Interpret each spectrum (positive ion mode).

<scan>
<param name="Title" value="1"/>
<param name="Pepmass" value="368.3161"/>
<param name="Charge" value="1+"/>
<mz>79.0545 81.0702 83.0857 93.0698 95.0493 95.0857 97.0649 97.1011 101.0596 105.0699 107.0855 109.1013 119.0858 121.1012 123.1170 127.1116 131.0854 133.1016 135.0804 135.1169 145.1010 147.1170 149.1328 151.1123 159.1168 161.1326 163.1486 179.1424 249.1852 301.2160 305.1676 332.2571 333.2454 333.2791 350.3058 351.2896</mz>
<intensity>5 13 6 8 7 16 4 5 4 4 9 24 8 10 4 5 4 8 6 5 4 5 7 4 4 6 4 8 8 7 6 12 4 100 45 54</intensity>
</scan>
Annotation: Ion formula C22H42NO3+; adduct and structure open. Eluted at 623 s.
Fragment ions: 79.0545: C6H7+ | 81.0702: C6H9+ | 83.0857: C6H11+ | 93.0698: C7H9+ | 95.0493: C6H7O+ | 95.0857: C7H11+ | 97.1011: C7H13+ | 107.0855: C8H11+ | 109.1013: C8H13+ | 119.0858: C9H11+ | 121.1012: C9H13+ | 123.1170: C9H15+ | 127.1116: C8H15O+ | 133.1016: C10H13+ | 135.0804: C9H11O+ | 135.1169: C10H15+ | 145.1010: C11H13+ | 147.1170: C11H15+ | 149.1328: C11H17+ | 159.1168: C12H15+ | 161.1326: C12H17+ | 179.1424: C12H19O+ | 333.2791: C22H37O2+ loss of H2O + NH3 | 350.3058: C22H40NO2+ loss of H2O | 351.2896: C22H39O3+ loss of NH3

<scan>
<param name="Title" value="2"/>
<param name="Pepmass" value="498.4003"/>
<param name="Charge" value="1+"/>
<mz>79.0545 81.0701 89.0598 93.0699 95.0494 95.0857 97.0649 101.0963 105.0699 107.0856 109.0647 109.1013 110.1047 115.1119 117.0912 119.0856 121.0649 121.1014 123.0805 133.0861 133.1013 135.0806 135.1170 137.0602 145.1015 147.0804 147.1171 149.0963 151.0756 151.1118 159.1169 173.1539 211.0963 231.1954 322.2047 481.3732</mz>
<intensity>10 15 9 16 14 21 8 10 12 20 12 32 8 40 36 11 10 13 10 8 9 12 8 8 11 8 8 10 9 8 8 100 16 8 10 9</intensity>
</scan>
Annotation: C25H56NO8+; most likely C25H52O8 as [M+NH4]+. No structure assigned. Eluted at 614 s.
Chance of each structure for C25H52O8 [M+NH4]+: CCCCOCC(C)OCC(C)OCC(C)OCC(C)OCC(C)OCC(C)OCC(C)O 29% | CC(C)COC(C)COC(C)COC(C)COC(C)COC(C)COC(C)COC(C)CO 5% | CCCCOC(C)COC(C)COC(C)COC(C)COC(C)COC(C)COC(C)CO 4% | something else 62%
Fragment ions: 79.0545: C6H7+ | 81.0701: C6H9+ | 89.0598: C4H9O2+ | 93.0699: C7H9+ | 95.0494: C6H7O+ | 95.0857: C7H11+ | 97.0649: C6H9O+ | 101.0963: C6H13O+ | 105.0699: C8H9+ | 107.0856: C8H11+ | 109.0647: C7H9O+ | 109.1013: C8H13+ | 115.1119: C7H15O+ | 117.0912: C6H13O2+ | 119.0856: C9H11+ | 121.0649: C8H9O+ | 121.1014: C9H13+ | 123.0805: C8H11O+ | 133.0861: C6H13O3+ | 133.1013: C10H13+ | 135.0806: C9H11O+ | 135.1170: C10H15+ | 137.0602: C8H9O2+ | 145.1015: C11H13+ | 147.0804: C10H11O+ | 147.1171: C11H15+ | 149.0963: C10H13O+ | 151.0756: C9H11O2+ | 151.1118: C10H15O+ | 159.1169: C12H15+ | 173.1539: C10H21O2+ | 211.0963: C11H15O4+ | 231.1954: C13H27O3+ | 481.3732: C25H53O8+ loss of NH3

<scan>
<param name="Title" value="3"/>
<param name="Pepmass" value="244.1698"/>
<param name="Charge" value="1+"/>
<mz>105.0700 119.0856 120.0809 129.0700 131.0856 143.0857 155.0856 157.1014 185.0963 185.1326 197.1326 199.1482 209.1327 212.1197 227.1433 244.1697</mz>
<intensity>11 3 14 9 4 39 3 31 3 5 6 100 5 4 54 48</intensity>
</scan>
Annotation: Ion formula C16H22NO+; adduct and structure open. Eluted at 574 s.
Fragment ions: 105.0700: C8H9+ | 120.0809: C8H10N+ | 129.0700: C10H9+ | 143.0857: C11H11+ | 157.1014: C12H13+ loss of C4H9NO | 185.1326: C14H17+ loss of C2H5NO | 197.1326: C15H17+ loss of CH5NO | 199.1482: C15H19+ loss of CH3NO | 209.1327: C16H17+ loss of H2O + NH3 | 227.1433: C16H19O+ loss of NH3 | 244.1697: C16H22NO+ precursor

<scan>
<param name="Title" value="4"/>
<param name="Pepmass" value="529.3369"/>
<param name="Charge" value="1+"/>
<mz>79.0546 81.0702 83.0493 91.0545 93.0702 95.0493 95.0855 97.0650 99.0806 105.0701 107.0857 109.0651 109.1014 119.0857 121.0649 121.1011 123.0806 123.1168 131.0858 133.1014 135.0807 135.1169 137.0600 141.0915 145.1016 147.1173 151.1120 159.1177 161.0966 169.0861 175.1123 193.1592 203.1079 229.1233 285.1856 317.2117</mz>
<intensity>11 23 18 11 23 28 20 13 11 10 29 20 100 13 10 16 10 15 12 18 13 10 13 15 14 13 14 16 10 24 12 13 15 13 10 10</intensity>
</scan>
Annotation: Ion formula C28H49O9+; adduct and structure open. Another ion of the same compound would help confirm this. Eluted at 606 s.
Fragment ions: 79.0546: C6H7+ | 81.0702: C6H9+ | 83.0493: C5H7O+ | 91.0545: C7H7+ | 93.0702: C7H9+ | 95.0493: C6H7O+ | 95.0855: C7H11+ | 97.0650: C6H9O+ | 99.0806: C6H11O+ | 105.0701: C8H9+ | 107.0857: C8H11+ | 109.0651: C7H9O+ | 109.1014: C8H13+ | 119.0857: C9H11+ | 121.0649: C8H9O+ | 121.1011: C9H13+ | 123.0806: C8H11O+ | 123.1168: C9H15+ | 131.0858: C10H11+ | 133.1014: C10H13+ | 135.0807: C9H11O+ | 135.1169: C10H15+ | 137.0600: C8H9O2+ | 141.0915: C8H13O2+ | 145.1016: C11H13+ | 147.1173: C11H15+ | 151.1120: C10H15O+ | 159.1177: C12H15+ | 161.0966: C11H13O+ | 169.0861: C9H13O3+ | 175.1123: C12H15O+ | 193.1592: C13H21O+ | 229.1233: C15H17O2+ | 285.1856: C19H25O2+

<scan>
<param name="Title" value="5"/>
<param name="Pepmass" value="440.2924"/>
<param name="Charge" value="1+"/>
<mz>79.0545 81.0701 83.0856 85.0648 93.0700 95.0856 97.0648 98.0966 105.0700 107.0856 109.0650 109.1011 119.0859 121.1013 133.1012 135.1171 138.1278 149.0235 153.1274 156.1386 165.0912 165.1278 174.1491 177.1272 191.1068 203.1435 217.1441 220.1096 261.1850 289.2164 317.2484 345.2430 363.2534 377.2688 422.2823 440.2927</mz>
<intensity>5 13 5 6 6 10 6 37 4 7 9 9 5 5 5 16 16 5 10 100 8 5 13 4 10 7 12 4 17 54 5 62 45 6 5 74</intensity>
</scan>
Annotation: Formula C24H42NO4P ([M+H]+), rings plus double bonds: 5. No structure assigned. Eluted at 641 s.
Fragment ions: 79.0545: C6H7+ | 81.0701: C6H9+ | 83.0856: C6H11+ | 85.0648: C5H9O+ | 93.0700: C7H9+ | 95.0856: C7H11+ | 97.0648: C6H9O+ | 98.0966: C6H12N+ | 105.0700: C8H9+ | 107.0856: C8H11+ | 109.0650: C7H9O+ | 109.1011: C8H13+ | 119.0859: C9H11+ | 121.1013: C9H13+ | 133.1012: C10H13+ | 135.1171: C10H15+ | 138.1278: C9H16N+ | 153.1274: C10H17O+ | 156.1386: C9H18NO+ | 165.1278: C11H17O+ | 203.1435: C14H19O+ | 220.1096: C9H19NO3P+ | 422.2823: C24H41NO3P+ loss of H2O | 440.2927: C24H43NO4P+ precursor

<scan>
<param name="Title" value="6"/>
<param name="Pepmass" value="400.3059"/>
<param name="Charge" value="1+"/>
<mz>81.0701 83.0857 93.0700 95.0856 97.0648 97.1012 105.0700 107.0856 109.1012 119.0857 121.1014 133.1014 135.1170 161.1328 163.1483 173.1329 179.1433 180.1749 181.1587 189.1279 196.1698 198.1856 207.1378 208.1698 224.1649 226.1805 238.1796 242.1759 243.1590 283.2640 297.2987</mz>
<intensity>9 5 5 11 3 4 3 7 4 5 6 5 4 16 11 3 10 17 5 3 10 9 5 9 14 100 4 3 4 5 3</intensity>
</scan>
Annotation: Best ion formula, uncertain: C22H42NO5+. Eluted at 606 s.
Fragment ions: 81.0701: C6H9+ | 83.0857: C6H11+ | 93.0700: C7H9+ | 95.0856: C7H11+ | 107.0856: C8H11+ | 109.1012: C8H13+ | 119.0857: C9H11+ | 121.1014: C9H13+ | 133.1014: C10H13+ | 161.1328: C12H17+ | 163.1483: C12H19+ | 179.1433: C12H19O+ | 180.1749: C12H22N+ | 181.1587: C12H21O+ | 196.1698: C12H22NO+ | 198.1856: C12H24NO+ | 207.1378: C13H19O2+ | 208.1698: C13H22NO+ | 224.1649: C13H22NO2+ | 226.1805: C13H24NO2+ | 283.2640: C18H35O2+

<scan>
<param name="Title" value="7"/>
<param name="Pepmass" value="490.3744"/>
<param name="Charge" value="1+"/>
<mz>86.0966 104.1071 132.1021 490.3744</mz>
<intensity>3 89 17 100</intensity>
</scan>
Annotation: Ion formula C26H52NO7+; adduct and structure open. Eluted at 600 s.
Fragment ions: 104.1071: C5H14NO+ | 132.1021: C6H14NO2+ | 490.3744: C26H52NO7+ precursor

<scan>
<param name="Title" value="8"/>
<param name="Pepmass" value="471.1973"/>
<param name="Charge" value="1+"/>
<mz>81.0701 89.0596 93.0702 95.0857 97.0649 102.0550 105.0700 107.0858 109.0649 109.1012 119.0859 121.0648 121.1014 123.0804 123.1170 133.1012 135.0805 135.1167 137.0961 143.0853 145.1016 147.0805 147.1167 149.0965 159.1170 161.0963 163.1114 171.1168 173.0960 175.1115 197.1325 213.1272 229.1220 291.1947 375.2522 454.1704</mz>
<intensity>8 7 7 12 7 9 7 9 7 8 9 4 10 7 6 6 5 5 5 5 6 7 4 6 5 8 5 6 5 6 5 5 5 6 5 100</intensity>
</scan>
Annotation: Best formula C21H27NO10 as [M+NH4]+; not identified further. Eluted at 586 s.
Fragment ions: 81.0701: C6H9+ | 89.0596: C4H9O2+ | 93.0702: C7H9+ | 95.0857: C7H11+ | 97.0649: C6H9O+ | 102.0550: C4H8NO2+ | 105.0700: C8H9+ | 107.0858: C8H11+ | 109.0649: C7H9O+ | 109.1012: C8H13+ | 119.0859: C9H11+ | 121.0648: C8H9O+ | 121.1014: C9H13+ | 123.0804: C8H11O+ | 123.1170: C9H15+ | 133.1012: C10H13+ | 135.0805: C9H11O+ | 135.1167: C10H15+ | 137.0961: C9H13O+ | 143.0853: C11H11+ | 145.1016: C11H13+ | 147.0805: C10H11O+ | 147.1167: C11H15+ | 149.0965: C10H13O+ | 159.1170: C12H15+ | 161.0963: C11H13O+ | 163.1114: C11H15O+ | 171.1168: C13H15+ | 173.0960: C12H13O+ | 175.1115: C12H15O+ | 197.1325: C15H17+ | 213.1272: C15H17O+ | 229.1220: C15H17O2+ | 454.1704: C21H28NO10+ loss of NH3

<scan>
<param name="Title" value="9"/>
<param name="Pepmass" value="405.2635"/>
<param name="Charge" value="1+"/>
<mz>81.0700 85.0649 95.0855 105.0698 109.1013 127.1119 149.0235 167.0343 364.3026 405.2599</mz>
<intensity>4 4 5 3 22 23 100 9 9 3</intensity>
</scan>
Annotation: Ion formula C24H37O5+; adduct and structure open. Class: Benzene and substituted derivatives. Eluted at 621 s.
Fragment ions: 95.0855: C7H11+ | 109.1013: C8H13+ | 127.1119: C8H15O+ | 149.0235: C8H5O3+ | 167.0343: C8H7O4+ | 405.2599: C24H37O5+ precursor

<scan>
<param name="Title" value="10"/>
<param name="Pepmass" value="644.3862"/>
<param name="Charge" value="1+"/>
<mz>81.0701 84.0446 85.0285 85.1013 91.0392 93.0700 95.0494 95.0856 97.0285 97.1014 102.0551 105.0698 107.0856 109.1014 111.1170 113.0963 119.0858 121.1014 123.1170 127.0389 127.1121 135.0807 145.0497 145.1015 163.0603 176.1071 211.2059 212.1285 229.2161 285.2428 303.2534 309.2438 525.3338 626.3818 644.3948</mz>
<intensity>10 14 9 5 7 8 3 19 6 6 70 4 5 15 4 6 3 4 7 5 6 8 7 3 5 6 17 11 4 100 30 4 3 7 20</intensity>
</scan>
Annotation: Ion formula C29H58NO14+; adduct and structure open. Eluted at 567 s.
Fragment ions: 81.0701: C6H9+ | 85.0285: C4H5O2+ | 85.1013: C6H13+ | 91.0392: C3H7O3+ | 93.0700: C7H9+ | 95.0856: C7H11+ | 97.0285: C5H5O2+ | 97.1014: C7H13+ | 107.0856: C8H11+ | 109.1014: C8H13+ | 113.0963: C7H13O+ | 123.1170: C9H15+ | 127.0389: C6H7O3+ | 127.1121: C8H15O+ | 135.0807: C9H11O+ | 145.0497: C6H9O4+ | 163.0603: C6H11O5+ | 176.1071: C11H14NO+ | 211.2059: C14H27O+ | 212.1285: C11H18NO3+ | 229.2161: C14H29O2+ | 285.2428: C17H33O3+ | 303.2534: C17H35O4+

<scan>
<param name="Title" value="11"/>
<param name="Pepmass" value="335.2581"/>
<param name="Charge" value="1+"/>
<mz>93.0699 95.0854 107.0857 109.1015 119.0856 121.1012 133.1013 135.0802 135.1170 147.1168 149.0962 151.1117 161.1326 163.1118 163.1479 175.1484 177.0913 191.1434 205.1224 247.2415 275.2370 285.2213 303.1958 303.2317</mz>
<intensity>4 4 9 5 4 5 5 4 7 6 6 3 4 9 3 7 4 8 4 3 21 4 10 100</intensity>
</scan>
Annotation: C21H35O3+; most likely C21H34O3 as [M+H]+. No structure assigned. Eluted at 655 s.
Fragment ions: 95.0854: C7H11+ | 107.0857: C8H11+ | 109.1015: C8H13+ | 121.1012: C9H13+ | 133.1013: C10H13+ | 135.1170: C10H15+ | 147.1168: C11H15+ | 149.0962: C10H13O+ | 163.1118: C11H15O+ | 175.1484: C13H19+ | 177.0913: C11H13O2+ | 191.1434: C13H19O+ | 275.2370: C19H31O+ loss of C2H4O2 | 303.2317: C20H31O2+ loss of CH4O

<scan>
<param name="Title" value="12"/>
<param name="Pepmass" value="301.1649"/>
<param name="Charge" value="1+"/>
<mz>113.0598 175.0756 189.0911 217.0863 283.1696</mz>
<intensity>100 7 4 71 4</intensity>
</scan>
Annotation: Ion formula C15H25O6+; adduct and structure open. Another ion of the same compound would help confirm this. Eluted at 555 s.
Fragment ions: 113.0598: C6H9O2+ | 217.0863: C13H13O3+ loss of C2H12O3

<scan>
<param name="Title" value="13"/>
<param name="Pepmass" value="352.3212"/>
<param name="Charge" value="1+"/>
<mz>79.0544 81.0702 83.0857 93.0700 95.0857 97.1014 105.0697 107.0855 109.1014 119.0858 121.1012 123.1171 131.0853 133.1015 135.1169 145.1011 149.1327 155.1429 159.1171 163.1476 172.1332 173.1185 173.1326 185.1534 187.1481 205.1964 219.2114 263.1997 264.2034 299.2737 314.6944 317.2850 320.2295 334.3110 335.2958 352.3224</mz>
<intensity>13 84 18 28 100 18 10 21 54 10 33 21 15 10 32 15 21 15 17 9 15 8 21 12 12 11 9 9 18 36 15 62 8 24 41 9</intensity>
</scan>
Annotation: Ion formula C22H42NO2+; adduct and structure open. Eluted at 667 s.
Fragment ions: 79.0544: C6H7+ | 81.0702: C6H9+ | 83.0857: C6H11+ | 93.0700: C7H9+ | 95.0857: C7H11+ | 97.1014: C7H13+ | 105.0697: C8H9+ | 107.0855: C8H11+ | 109.1014: C8H13+ | 119.0858: C9H11+ | 121.1012: C9H13+ | 123.1171: C9H15+ | 131.0853: C10H11+ | 133.1015: C10H13+ | 135.1169: C10H15+ | 145.1011: C11H13+ | 149.1327: C11H17+ | 155.1429: C10H19O+ | 159.1171: C12H15+ | 163.1476: C12H19+ | 172.1332: C9H18NO2+ | 173.1326: C13H17+ | 185.1534: C11H21O2+ | 187.1481: C14H19+ | 219.2114: C16H27+ | 299.2737: C22H35+ loss of 2 H2O + NH3 | 317.2850: C22H37O+ loss of H2O + NH3 | 334.3110: C22H40NO+ loss of H2O | 352.3224: C22H42NO2+ precursor

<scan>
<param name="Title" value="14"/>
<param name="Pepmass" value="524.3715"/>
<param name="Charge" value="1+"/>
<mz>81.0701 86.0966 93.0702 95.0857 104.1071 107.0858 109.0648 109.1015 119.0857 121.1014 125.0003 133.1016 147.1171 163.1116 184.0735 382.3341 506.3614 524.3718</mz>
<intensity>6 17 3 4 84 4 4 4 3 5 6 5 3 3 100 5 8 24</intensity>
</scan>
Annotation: lysophosphatidylcholine; LPC 18:0; C26H54NO7P; [M+H]+. Branching and the place of the chain on the backbone are not determined. Eluted at 635 s.
Fragment ions: 81.0701: C6H9+ | 86.0966: C5H12N+ | 95.0857: C7H11+ | 104.1071: C5H14NO+ | 107.0858: C8H11+ | 109.0648: C7H9O+ | 121.1014: C9H13+ | 125.0003: C2H6O4P+ | 133.1016: C10H13+ | 184.0735: C5H15NO4P+ | 506.3614: C26H53NO6P+ loss of H2O | 524.3718: C26H55NO7P+ precursor

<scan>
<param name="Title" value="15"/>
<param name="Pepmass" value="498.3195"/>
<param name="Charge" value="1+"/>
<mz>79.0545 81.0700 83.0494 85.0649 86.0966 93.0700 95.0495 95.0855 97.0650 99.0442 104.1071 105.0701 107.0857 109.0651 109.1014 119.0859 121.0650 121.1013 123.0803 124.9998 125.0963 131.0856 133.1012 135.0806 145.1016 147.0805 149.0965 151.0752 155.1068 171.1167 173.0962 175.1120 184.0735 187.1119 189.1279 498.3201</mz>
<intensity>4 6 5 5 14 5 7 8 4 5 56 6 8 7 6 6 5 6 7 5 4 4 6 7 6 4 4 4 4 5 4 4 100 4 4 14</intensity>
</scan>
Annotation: Ion formula C23H49NO8P+; adduct and structure open. Eluted at 549 s.
Fragment ions: 79.0545: C6H7+ | 81.0700: C6H9+ | 83.0494: C5H7O+ | 85.0649: C5H9O+ | 86.0966: C5H12N+ | 93.0700: C7H9+ | 95.0495: C6H7O+ | 95.0855: C7H11+ | 97.0650: C6H9O+ | 99.0442: C5H7O2+ | 104.1071: C5H14NO+ | 105.0701: C8H9+ | 107.0857: C8H11+ | 109.0651: C7H9O+ | 109.1014: C8H13+ | 119.0859: C9H11+ | 121.0650: C8H9O+ | 121.1013: C9H13+ | 123.0803: C8H11O+ | 124.9998: C2H6O4P+ | 125.0963: C8H13O+ | 131.0856: C10H11+ | 133.1012: C10H13+ | 135.0806: C9H11O+ | 145.1016: C11H13+ | 147.0805: C10H11O+ | 149.0965: C10H13O+ | 151.0752: C9H11O2+ | 171.1167: C13H15+ | 173.0962: C12H13O+ | 175.1120: C12H15O+ | 184.0735: C5H15NO4P+ | 187.1119: C13H15O+ | 189.1279: C13H17O+ | 498.3201: C23H49NO8P+ precursor

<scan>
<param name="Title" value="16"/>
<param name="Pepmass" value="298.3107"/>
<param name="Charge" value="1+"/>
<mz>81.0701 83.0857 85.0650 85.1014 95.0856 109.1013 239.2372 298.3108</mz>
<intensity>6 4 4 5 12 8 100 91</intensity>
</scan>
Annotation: Ion formula C19H40NO+; adduct and structure open. Eluted at 563 s.
Chance of each structure for C19H40NO [M]+: trimethyl(5-oxohexadecyl)azanium, CCCCCCCCCCCC(=O)CCCC[N+](C)(C)C 50% | something else 50%
Fragment ions: 81.0701: C6H9+ | 83.0857: C6H11+ | 85.1014: C6H13+ | 95.0856: C7H11+ | 109.1013: C8H13+ | 239.2372: C16H31O+ loss of C3H9N | 298.3108: C19H40NO+ precursor

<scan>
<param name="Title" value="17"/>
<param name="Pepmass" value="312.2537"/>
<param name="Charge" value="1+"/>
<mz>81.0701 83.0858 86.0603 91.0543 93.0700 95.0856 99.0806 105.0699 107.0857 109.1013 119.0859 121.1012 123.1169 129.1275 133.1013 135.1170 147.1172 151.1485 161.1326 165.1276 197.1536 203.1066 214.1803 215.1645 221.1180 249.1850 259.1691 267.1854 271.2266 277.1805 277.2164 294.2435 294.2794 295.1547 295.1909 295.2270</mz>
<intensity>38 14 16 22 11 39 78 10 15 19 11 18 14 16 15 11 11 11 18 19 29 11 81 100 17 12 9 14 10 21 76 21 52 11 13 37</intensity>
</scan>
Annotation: Ion formula C18H34NO3+; adduct and structure open. Eluted at 566 s.
Fragment ions: 81.0701: C6H9+ | 83.0858: C6H11+ | 91.0543: C7H7+ | 93.0700: C7H9+ | 95.0856: C7H11+ | 99.0806: C6H11O+ | 105.0699: C8H9+ | 107.0857: C8H11+ | 109.1013: C8H13+ | 119.0859: C9H11+ | 121.1012: C9H13+ | 123.1169: C9H15+ | 129.1275: C8H17O+ | 133.1013: C10H13+ | 135.1170: C10H15+ | 147.1172: C11H15+ | 151.1485: C11H19+ | 161.1326: C12H17+ | 165.1276: C11H17O+ | 197.1536: C12H21O2+ | 214.1803: C12H24NO2+ loss of C6H10O | 215.1645: C12H23O3+ loss of C6H11N | 249.1850: C16H25O2+ loss of C2H9NO | 271.2266: C16H31O3+ loss of C2H3N | 277.2164: C18H29O2+ loss of H2O + NH3 | 294.2435: C18H32NO2+ loss of H2O | 295.2270: C18H31O3+ loss of NH3

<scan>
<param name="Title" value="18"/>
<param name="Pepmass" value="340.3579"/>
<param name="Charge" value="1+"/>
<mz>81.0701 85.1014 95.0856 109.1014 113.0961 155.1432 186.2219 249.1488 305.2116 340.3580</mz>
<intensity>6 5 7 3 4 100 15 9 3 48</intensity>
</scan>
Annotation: Ion formula C22H46NO+; adduct and structure open. Eluted at 590 s.
Fragment ions: 81.0701: C6H9+ | 85.1014: C6H13+ | 95.0856: C7H11+ | 113.0961: C7H13O+ | 155.1432: C10H19O+ | 186.2219: C12H28N+ | 340.3580: C22H46NO+ precursor

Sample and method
Source given for the study: Ocean Environmental Samples
Mass spectrometer: Q Exactive
Method: Q Exactive LC-MS
Title: 220420 PlumesBlooms EnvMetabOrbi
